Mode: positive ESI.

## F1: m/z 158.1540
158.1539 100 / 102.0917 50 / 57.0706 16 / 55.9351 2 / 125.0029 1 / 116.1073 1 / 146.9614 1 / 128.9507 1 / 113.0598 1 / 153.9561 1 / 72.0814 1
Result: C9H20NO+; most likely C9H19NO as [M+H]+. No structure assigned. Retention time: 483 s.
Annotated peaks: 57.0706: C4H9+ loss of C5H11NO | 102.0917: C5H12NO+ loss of C4H8 | 158.1539: precursor

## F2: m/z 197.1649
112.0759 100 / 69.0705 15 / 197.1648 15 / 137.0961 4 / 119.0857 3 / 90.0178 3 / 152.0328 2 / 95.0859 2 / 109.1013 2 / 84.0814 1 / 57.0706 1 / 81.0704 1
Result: Composition C11H21N2O+; not identified further. Retention time: 483 s.
Annotated peaks: 69.0705: C5H9+ loss of C6H12N2O | 112.0759: C6H10NO+ loss of C5H11N | 197.1648: precursor

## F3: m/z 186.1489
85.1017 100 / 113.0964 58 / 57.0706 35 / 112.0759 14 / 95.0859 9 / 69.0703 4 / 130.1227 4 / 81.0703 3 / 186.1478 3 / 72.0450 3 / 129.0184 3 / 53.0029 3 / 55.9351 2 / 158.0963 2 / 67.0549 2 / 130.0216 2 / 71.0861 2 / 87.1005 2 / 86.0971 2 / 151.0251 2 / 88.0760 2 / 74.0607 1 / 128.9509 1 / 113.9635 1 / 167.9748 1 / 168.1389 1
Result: C10H20NO2+; most likely C10H19NO2 as [M+H]+. No structure assigned. Retention time: 478 s.
Annotated peaks: 57.0706: C4H9+ loss of C6H11NO2 | 85.1017: C6H13+ loss of C4H7NO2 | 95.0859: C7H11+ loss of C3H9NO2 | 112.0759: C6H10NO+ loss of C4H10O | 113.0964: C7H13O+ loss of C3H7NO | 186.1478: precursor

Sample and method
Acquired on: Q Exactive HF
Study design: Exo-metabolomics of culture supernatant from iron oxidizing bacteria, compared with medium blanks. Supernatants were solid phase extracted and analysed by untargeted LC-MS/MS.
Preparation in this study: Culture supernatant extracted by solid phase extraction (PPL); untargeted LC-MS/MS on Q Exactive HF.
Run details: material: culture supernatant; extract: solid phase extraction (PPL)
Data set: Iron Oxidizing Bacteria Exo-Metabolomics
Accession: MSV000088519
